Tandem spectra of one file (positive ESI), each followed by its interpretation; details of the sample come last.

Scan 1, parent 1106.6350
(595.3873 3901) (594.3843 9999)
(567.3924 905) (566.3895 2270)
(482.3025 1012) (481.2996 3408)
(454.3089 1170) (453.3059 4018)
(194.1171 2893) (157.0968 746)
Not annotated. Observed at 5.4 min.

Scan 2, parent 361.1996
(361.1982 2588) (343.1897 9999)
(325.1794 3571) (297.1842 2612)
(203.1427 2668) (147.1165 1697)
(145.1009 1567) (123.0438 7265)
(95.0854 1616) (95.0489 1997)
Composition C21H29O5+; not identified further. Class: Prenol lipids. Confidence 1.00. Observed at 5.3 min.
Assigned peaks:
- m/z 95.0489 C6H7O+
- m/z 95.0854 C7H11+
- m/z 123.0438 C7H7O2+
- m/z 145.1009 C11H13+
- m/z 147.1165 C11H15+
- m/z 203.1427 C14H19O+
- m/z 297.1842 C20H25O2+ (loss of CH2O2 + H2O)
- m/z 325.1794 C21H25O3+ (loss of 2 H2O)
- m/z 343.1897 C21H27O4+ (loss of H2O)
- m/z 361.1982 precursor

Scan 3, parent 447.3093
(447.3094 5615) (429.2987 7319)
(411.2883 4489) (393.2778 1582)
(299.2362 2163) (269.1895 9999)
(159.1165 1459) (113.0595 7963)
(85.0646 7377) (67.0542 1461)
Composition C27H43O5+; not identified further. Class: Steroids and steroid derivatives. Confidence 1.00. Observed at 5.9 min.
Assigned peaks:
- m/z 67.0542 C5H7+
- m/z 85.0646 C5H9O+
- m/z 113.0595 C6H9O2+
- m/z 159.1165 C12H15+
- m/z 269.1895 C19H25O+
- m/z 299.2362 C21H31O+
- m/z 393.2778 C27H37O2+ (loss of 3 H2O)
- m/z 411.2883 C27H39O3+ (loss of 2 H2O)
- m/z 429.2987 C27H41O4+ (loss of H2O)
- m/z 447.3094 precursor

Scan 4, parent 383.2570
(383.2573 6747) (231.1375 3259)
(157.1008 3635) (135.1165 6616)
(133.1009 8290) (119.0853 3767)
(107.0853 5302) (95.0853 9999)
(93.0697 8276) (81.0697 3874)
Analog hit: terpestacin | CC1=CCC2(C)C(=O)C(O)=C(C(C)CO)C2CC=C(C)C(O)CCC(C)=CCC1 | [M+H-H2O]+ | delta -2.0157 | -H2. Ion formula C25H35O3+. Treat the relationship as a lead only. Observed at 5.3 min.
Assigned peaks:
- m/z 81.0697 C6H9+
- m/z 93.0697 C7H9+
- m/z 95.0853 C7H11+
- m/z 107.0853 C8H11+
- m/z 119.0853 C9H11+
- m/z 133.1009 C10H13+
- m/z 135.1165 C10H15+
- m/z 157.1008 C12H13+
- m/z 231.1375 C15H19O2+
- m/z 383.2573 precursor

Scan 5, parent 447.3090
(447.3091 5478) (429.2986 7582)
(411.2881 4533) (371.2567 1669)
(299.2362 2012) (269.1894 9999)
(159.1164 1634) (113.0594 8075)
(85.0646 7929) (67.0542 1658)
Composition C27H43O5+; not identified further. Class: Steroids and steroid derivatives. Confidence 1.00. Observed at 5.5 min.
Assigned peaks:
- m/z 67.0542 C5H7+
- m/z 85.0646 C5H9O+
- m/z 113.0594 C6H9O2+
- m/z 159.1164 C12H15+
- m/z 269.1894 C19H25O+
- m/z 299.2362 C21H31O+
- m/z 371.2567 C24H35O3+ (loss of C3H8O2)
- m/z 411.2881 C27H39O3+ (loss of 2 H2O)
- m/z 429.2986 C27H41O4+ (loss of H2O)
- m/z 447.3091 precursor

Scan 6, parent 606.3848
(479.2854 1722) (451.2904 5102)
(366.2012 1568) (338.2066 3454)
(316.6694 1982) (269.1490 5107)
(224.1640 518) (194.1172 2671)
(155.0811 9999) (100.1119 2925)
C31H52N5O7+; most likely C31H51N5O7 as [M+H]+. No structure assigned. Class: Peptidomimetics. Confidence 0.99. Observed at 5.5 min.
Assigned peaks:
- m/z 100.1119 C6H14N+
- m/z 155.0811 C7H11N2O2+
- m/z 194.1172 C11H16NO2+
- m/z 224.1640 C13H22NO2+
- m/z 269.1490 C13H21N2O4+
- m/z 338.2066 C17H28N3O4+
- m/z 366.2012 C18H28N3O5+
- m/z 451.2904 C23H39N4O5+
- m/z 479.2854 C24H39N4O6+

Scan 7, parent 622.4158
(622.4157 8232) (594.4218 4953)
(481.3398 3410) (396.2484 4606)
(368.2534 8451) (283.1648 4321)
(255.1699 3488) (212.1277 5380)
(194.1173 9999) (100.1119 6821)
C32H56N5O7+; most likely C32H55N5O7 as [M+H]+. No structure assigned. Class: Peptidomimetics. Confidence 1.00. Observed at 5.9 min.
Assigned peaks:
- m/z 100.1119 C6H14N+
- m/z 194.1173 C11H16NO2+
- m/z 212.1277 C11H18NO3+
- m/z 255.1699 C13H23N2O3+
- m/z 283.1648 C14H23N2O4+
- m/z 368.2534 C19H34N3O4+
- m/z 396.2484 C20H34N3O5+
- m/z 481.3398 C27H47NO6+•
- m/z 594.4218 C31H56N5O6+ (loss of CO)
- m/z 622.4157 precursor

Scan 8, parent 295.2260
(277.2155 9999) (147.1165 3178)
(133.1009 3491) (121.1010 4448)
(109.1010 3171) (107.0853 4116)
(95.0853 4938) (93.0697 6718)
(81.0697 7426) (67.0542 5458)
Composition C18H31O3+; not identified further. Confidence 1.00. Observed at 5.4 min.
Assigned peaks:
- m/z 67.0542 C5H7+
- m/z 81.0697 C6H9+
- m/z 93.0697 C7H9+
- m/z 95.0853 C7H11+
- m/z 107.0853 C8H11+
- m/z 109.1010 C8H13+
- m/z 121.1010 C9H13+
- m/z 133.1009 C10H13+
- m/z 147.1165 C11H15+
- m/z 277.2155 C18H29O2+ (loss of H2O)

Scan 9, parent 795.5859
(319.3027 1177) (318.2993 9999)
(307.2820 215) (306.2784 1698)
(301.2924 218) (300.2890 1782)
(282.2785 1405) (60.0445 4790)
Unknown. Observed at 5.9 min.

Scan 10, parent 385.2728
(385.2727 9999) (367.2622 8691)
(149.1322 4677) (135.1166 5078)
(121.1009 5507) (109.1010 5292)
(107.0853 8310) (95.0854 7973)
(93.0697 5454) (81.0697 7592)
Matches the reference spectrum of terpestacin. Formula C25H38O4, ion [M+H-H2O]+, structure CC1=CCC2(C)C(=O)C(O)=C(C(C)CO)C2CC=C(C)C(O)CCC(C)=CCC1. Compound class: Organic oxygen compounds / Organooxygen compounds. Observed at 6.0 min.
Assigned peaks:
- m/z 81.0697 C6H9+
- m/z 93.0697 C7H9+
- m/z 95.0854 C7H11+
- m/z 107.0853 C8H11+
- m/z 109.1010 C8H13+
- m/z 121.1009 C9H13+
- m/z 135.1166 C10H15+
- m/z 149.1322 C11H17+
- m/z 367.2622 C25H35O2+ (loss of H2O)
- m/z 385.2727 precursor

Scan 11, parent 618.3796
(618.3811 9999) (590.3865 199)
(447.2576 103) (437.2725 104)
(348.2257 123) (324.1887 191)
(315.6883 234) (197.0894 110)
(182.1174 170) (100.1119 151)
Unassigned. Observed at 5.9 min.

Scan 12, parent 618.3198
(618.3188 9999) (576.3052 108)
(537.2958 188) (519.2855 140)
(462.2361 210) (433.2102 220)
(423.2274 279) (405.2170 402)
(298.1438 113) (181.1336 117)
Unassigned. Observed at 5.3 min.

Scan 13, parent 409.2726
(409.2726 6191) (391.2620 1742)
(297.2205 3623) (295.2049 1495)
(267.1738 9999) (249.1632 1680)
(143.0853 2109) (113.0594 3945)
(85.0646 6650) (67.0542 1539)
Ion formula probably C27H37O3+. Confidence 0.55. Observed at 5.6 min.
Assigned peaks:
- m/z 67.0542 C5H7+
- m/z 85.0646 C5H9O+
- m/z 113.0594 C6H9O2+
- m/z 143.0853 C11H11+
- m/z 249.1632 C19H21+
- m/z 267.1738 C19H23O+
- m/z 295.2049 C21H27O+
- m/z 297.2205 C21H29O+
- m/z 391.2620 C27H35O2+ (loss of H2O)
- m/z 409.2726 precursor

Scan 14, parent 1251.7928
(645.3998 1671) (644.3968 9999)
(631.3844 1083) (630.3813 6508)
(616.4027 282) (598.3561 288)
No annotation. Observed at 6.0 min.

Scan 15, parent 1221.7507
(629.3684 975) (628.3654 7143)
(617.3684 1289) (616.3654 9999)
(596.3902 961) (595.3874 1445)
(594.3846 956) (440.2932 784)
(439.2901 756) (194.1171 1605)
Not annotated. Observed at 5.7 min.

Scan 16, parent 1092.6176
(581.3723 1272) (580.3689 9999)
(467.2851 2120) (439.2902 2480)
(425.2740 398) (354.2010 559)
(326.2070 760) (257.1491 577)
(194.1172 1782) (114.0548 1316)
No annotation. Observed at 5.4 min.

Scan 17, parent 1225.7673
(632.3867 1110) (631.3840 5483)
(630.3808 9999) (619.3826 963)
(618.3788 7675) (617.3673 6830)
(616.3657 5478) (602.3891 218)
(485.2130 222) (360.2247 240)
Unknown. Observed at 5.9 min.

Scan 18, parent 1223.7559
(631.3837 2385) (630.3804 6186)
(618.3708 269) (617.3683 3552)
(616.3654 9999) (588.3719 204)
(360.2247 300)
Unassigned. Observed at 5.8 min.

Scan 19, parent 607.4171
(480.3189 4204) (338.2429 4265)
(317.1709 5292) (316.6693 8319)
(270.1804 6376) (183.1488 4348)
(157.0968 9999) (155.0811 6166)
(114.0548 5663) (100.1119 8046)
C31H55N6O6+; most likely C31H54N6O6 as [M+H]+. No structure assigned. Confidence 0.94. Observed at 5.4 min.
Assigned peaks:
- m/z 100.1119 C6H14N+
- m/z 114.0548 C5H8NO2+
- m/z 155.0811 C7H11N2O2+
- m/z 157.0968 C7H13N2O2+
- m/z 183.1488 C10H19N2O+
- m/z 270.1804 C13H24N3O3+
- m/z 338.2429 C18H32N3O3+

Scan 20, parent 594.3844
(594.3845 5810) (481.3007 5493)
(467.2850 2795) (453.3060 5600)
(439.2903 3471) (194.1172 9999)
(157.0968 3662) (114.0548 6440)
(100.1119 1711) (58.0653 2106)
Composition C30H52N5O7+; not identified further. Class: Peptidomimetics. Confidence 1.00. Observed at 5.5 min.
Assigned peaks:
- m/z 58.0653 C3H8N+
- m/z 100.1119 C6H14N+
- m/z 114.0548 C5H8NO2+
- m/z 157.0968 C7H13N2O2+
- m/z 194.1172 C11H16NO2+
- m/z 439.2903 C22H39N4O5+
- m/z 453.3060 C23H41N4O5+
- m/z 467.2850 C23H39N4O6+
- m/z 481.3007 C24H41N4O6+
- m/z 594.3845 precursor

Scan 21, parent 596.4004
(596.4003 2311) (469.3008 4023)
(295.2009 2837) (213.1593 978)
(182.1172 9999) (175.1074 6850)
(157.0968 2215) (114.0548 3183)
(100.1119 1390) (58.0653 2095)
Composition C30H54N5O7+; not identified further. Class: Peptidomimetics. Confidence 1.00. Observed at 5.9 min.
Assigned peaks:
- m/z 58.0653 C3H8N+
- m/z 100.1119 C6H14N+
- m/z 114.0548 C5H8NO2+
- m/z 157.0968 C7H13N2O2+
- m/z 175.1074 C7H15N2O3+
- m/z 182.1172 C10H16NO2+
- m/z 213.1593 C11H21N2O2+
- m/z 295.2009 C16H27N2O3+
- m/z 469.3008 C23H41N4O6+
- m/z 596.4003 precursor

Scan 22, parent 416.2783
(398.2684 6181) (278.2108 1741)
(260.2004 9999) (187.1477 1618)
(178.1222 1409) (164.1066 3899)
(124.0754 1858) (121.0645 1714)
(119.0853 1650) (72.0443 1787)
C25H38NO4+; most likely C25H37NO4 as [M+H]+. No structure assigned. Confidence 0.79. Observed at 5.3 min.
Assigned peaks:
- m/z 72.0443 C3H6NO+
- m/z 119.0853 C9H11+
- m/z 121.0645 C8H9O+
- m/z 124.0754 C7H10NO+
- m/z 164.1066 C10H14NO+
- m/z 178.1222 C11H16NO+
- m/z 187.1477 C14H19+
- m/z 260.2004 C17H26NO+
- m/z 278.2108 C17H28NO2+
- m/z 398.2684 C25H36NO3+ (loss of H2O)

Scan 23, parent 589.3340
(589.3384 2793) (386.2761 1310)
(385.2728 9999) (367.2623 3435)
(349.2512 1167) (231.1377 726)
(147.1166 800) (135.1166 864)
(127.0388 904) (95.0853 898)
C33H49O9+; most likely C33H48O9 as [M+H]+. No structure assigned. Confidence 0.91. Observed at 5.3 min.
Assigned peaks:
- m/z 95.0853 C7H11+
- m/z 127.0388 C6H7O3+
- m/z 135.1166 C10H15+
- m/z 147.1166 C11H15+
- m/z 231.1377 C15H19O2+
- m/z 349.2512 C25H33O+
- m/z 367.2623 C25H35O2+
- m/z 385.2728 C25H37O3+
- m/z 589.3384 precursor

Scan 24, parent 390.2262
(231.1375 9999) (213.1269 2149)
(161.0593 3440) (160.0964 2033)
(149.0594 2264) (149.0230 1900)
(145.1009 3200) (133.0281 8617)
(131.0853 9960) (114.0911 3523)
Composition C22H32NO5+; not identified further. Class: Naphthofurans. Confidence 1.00. Observed at 5.5 min.
Assigned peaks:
- m/z 114.0911 C6H12NO+
- m/z 131.0853 C10H11+
- m/z 133.0281 C8H5O2+
- m/z 145.1009 C11H13+
- m/z 149.0230 C8H5O3+
- m/z 149.0594 C9H9O2+
- m/z 160.0964 C7H14NO3+
- m/z 161.0593 C10H9O2+
- m/z 213.1269 C15H17O+
- m/z 231.1375 C15H19O2+

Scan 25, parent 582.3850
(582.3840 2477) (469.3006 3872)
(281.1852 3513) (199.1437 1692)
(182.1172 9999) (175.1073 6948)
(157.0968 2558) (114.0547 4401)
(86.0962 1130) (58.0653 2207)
Level 3: related to the [M+H]+ ion of Destruxin B1, CCC(C)C1NC(=O)C2CCCCN2C(=O)C(CC(C)C)OC(=O)CCNC(=O)C(C)N(C)C(=O)C(C(C)C)N(C)C1=O, with -C2H2 (-26.0157 Da). Likely C29H51N5O7, observed as [M+H]+. The formula is firmer than the structure. Observed at 5.6 min.
Assigned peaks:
- m/z 58.0653 C3H8N+
- m/z 86.0962 C5H12N+
- m/z 114.0547 C5H8NO2+
- m/z 157.0968 C7H13N2O2+
- m/z 175.1073 C7H15N2O3+
- m/z 182.1172 C10H16NO2+
- m/z 199.1437 C10H19N2O2+
- m/z 469.3006 C23H41N4O6+
- m/z 582.3840 precursor

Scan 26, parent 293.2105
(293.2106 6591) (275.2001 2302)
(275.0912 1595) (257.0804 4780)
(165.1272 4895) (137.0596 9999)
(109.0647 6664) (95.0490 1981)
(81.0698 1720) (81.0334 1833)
Composition C18H29O3+; not identified further. Possibly formed in the source. Confidence 0.99. Observed at 5.9 min.
Assigned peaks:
- m/z 81.0334 C5H5O+
- m/z 81.0698 C6H9+
- m/z 95.0490 C6H7O+
- m/z 109.0647 C7H9O+
- m/z 137.0596 C8H9O2+
- m/z 165.1272 C11H17O+
- m/z 275.2001 C18H27O2+ (loss of H2O)
- m/z 293.2106 precursor

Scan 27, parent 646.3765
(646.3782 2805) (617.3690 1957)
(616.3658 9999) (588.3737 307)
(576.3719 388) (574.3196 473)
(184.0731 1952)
C31H53N5NaO8+; most likely C31H53N5O8 as [M+Na]+. No structure assigned. Class: Peptidomimetics. Confidence 0.91. Observed at 5.5 min.
Assigned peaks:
- m/z 184.0731 C10H11NNaO+
- m/z 574.3196 C27H45N5NaO7+ (loss of C4H8O)
- m/z 616.3658 C30H51N5NaO7+ (loss of CH2O)
- m/z 646.3782 precursor

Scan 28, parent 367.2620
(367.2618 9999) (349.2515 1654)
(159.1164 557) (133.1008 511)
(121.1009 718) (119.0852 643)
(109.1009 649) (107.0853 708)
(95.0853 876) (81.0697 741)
Composition C25H35O2+; not identified further. Class: Prenol lipids. Confidence 1.00. Observed at 5.6 min.
Assigned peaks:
- m/z 81.0697 C6H9+
- m/z 95.0853 C7H11+
- m/z 107.0853 C8H11+
- m/z 109.1009 C8H13+
- m/z 119.0852 C9H11+
- m/z 121.1009 C9H13+
- m/z 133.1008 C10H13+
- m/z 159.1164 C12H15+
- m/z 349.2515 C25H33O+ (loss of H2O)
- m/z 367.2618 precursor

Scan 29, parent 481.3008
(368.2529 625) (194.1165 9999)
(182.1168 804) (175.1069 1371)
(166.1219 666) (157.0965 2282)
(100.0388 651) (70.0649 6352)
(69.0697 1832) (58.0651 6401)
C24H41N4O6+; most likely C24H40N4O6 as [M+H]+. No structure assigned. Class: Peptidomimetics. Confidence 0.95. Observed at 5.7 min.
Assigned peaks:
- m/z 58.0651 C3H8N+
- m/z 69.0697 C5H9+
- m/z 70.0649 C4H8N+
- m/z 100.0388 C4H6NO2+
- m/z 157.0965 C7H13N2O2+
- m/z 166.1219 C10H16NO+
- m/z 175.1069 C7H15N2O3+
- m/z 182.1168 C10H16NO2+
- m/z 194.1165 C11H16NO2+
- m/z 368.2529 C19H34N3O4+

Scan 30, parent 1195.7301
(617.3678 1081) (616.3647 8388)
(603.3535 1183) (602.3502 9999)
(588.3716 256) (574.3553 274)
Unassigned. Observed at 5.4 min.

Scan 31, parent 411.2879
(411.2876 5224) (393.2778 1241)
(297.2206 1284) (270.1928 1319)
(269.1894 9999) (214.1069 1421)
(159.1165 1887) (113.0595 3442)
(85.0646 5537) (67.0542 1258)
Ion formula probably C27H39O3+. Another ion of the same compound would help confirm this. Confidence 0.88. Observed at 5.9 min.
Assigned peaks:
- m/z 67.0542 C5H7+
- m/z 85.0646 C5H9O+
- m/z 113.0595 C6H9O2+
- m/z 159.1165 C12H15+
- m/z 269.1894 C19H25O+
- m/z 297.2206 C21H29O+
- m/z 393.2778 C27H37O2+ (loss of H2O)
- m/z 411.2876 precursor

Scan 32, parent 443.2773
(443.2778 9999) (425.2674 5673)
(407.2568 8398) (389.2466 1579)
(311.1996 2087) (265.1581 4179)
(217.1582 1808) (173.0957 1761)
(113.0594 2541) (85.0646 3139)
Composition C27H39O5+; not identified further. Confidence 1.00. Observed at 5.5 min.
Assigned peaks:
- m/z 85.0646 C5H9O+
- m/z 113.0594 C6H9O2+
- m/z 173.0957 C12H13O+
- m/z 217.1582 C15H21O+
- m/z 265.1581 C19H21O+
- m/z 311.1996 C21H27O2+
- m/z 389.2466 C27H33O2+ (loss of 3 H2O)
- m/z 407.2568 C27H35O3+ (loss of 2 H2O)
- m/z 425.2674 C27H37O4+ (loss of H2O)
- m/z 443.2778 precursor

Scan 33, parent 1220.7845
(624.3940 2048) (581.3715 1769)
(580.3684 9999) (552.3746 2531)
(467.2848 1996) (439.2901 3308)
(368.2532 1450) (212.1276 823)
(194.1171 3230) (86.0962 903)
Not annotated. Observed at 5.3 min.

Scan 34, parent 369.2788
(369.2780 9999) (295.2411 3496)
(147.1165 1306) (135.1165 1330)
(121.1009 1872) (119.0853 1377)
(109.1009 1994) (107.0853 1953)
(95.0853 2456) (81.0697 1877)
Composition C25H37O2+; not identified further. Confidence 0.98. Observed at 5.3 min.
Assigned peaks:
- m/z 81.0697 C6H9+
- m/z 95.0853 C7H11+
- m/z 107.0853 C8H11+
- m/z 109.1009 C8H13+
- m/z 119.0853 C9H11+
- m/z 121.1009 C9H13+
- m/z 135.1165 C10H15+
- m/z 147.1165 C11H15+
- m/z 295.2411 C22H31+ (loss of C3H6O2)
- m/z 369.2780 precursor

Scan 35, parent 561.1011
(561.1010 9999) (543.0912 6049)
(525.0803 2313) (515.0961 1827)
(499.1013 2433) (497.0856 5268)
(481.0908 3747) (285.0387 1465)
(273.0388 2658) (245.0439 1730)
Composition C29H21O12+; not identified further. Confidence 0.99. Observed at 5.6 min.
Assigned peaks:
- m/z 245.0439 C13H9O5+
- m/z 273.0388 C14H9O6+
- m/z 285.0387 C15H9O6+
- m/z 481.0908 C28H17O8+ (loss of CH4O4)
- m/z 497.0856 C28H17O9+ (loss of CH2O2 + H2O)
- m/z 499.1013 C28H19O9+ (loss of CH2O3)
- m/z 515.0961 C28H19O10+ (loss of CH2O2)
- m/z 525.0803 C29H17O10+ (loss of 2 H2O)
- m/z 543.0912 C29H19O11+ (loss of H2O)
- m/z 561.1010 precursor

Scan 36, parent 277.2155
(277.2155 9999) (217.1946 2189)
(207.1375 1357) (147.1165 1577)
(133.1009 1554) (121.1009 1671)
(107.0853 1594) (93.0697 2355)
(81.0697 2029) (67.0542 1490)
Composition C18H29O2+; not identified further. Class: Fatty Acyls. Confidence 1.00. Observed at 5.4 min.
Assigned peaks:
- m/z 67.0542 C5H7+
- m/z 81.0697 C6H9+
- m/z 93.0697 C7H9+
- m/z 107.0853 C8H11+
- m/z 121.1009 C9H13+
- m/z 133.1009 C10H13+
- m/z 147.1165 C11H15+
- m/z 207.1375 C13H19O2+ (loss of C5H10)
- m/z 217.1946 C16H25+ (loss of C2H4O2)
- m/z 277.2155 precursor

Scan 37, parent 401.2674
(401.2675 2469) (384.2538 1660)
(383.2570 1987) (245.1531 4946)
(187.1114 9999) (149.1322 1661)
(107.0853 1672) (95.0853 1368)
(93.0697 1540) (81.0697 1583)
Composition C25H37O4+; not identified further. Confidence 1.00. Observed at 5.4 min.
Assigned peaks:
- m/z 81.0697 C6H9+
- m/z 93.0697 C7H9+
- m/z 95.0853 C7H11+
- m/z 107.0853 C8H11+
- m/z 149.1322 C11H17+
- m/z 187.1114 C13H15O+
- m/z 245.1531 C16H21O2+
- m/z 383.2570 C25H35O3+ (loss of H2O)
- m/z 401.2675 precursor

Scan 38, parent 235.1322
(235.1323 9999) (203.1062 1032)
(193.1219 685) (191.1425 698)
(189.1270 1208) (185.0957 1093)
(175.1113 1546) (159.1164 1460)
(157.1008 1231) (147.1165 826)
Composition C14H19O3+; not identified further. Class: Pyrans. Confidence 1.00. Observed at 5.8 min.
Assigned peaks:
- m/z 147.1165 C11H15+ (loss of C3H4O3)
- m/z 157.1008 C12H13+ (loss of C2H6O3)
- m/z 159.1164 C12H15+ (loss of C2H4O3)
- m/z 175.1113 C12H15O+ (loss of C2H4O2)
- m/z 185.0957 C13H13O+ (loss of CH6O2)
- m/z 189.1270 C13H17O+ (loss of CH2O2)
- m/z 191.1425 C13H19O+ (loss of CO2)
- m/z 193.1219 C12H17O2+ (loss of C2H2O)
- m/z 203.1062 C13H15O2+ (loss of CH4O)
- m/z 235.1323 precursor

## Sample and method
Source: Alternaria
Acquired on: Q Exactive
Extract: ethyl acetate
Material: fungal culture extract
Method: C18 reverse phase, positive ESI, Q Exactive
Time: 3 weeks
Title: Chemical and Genetic Fungal Diversity
Tags: LCMS, ALTERNARIA
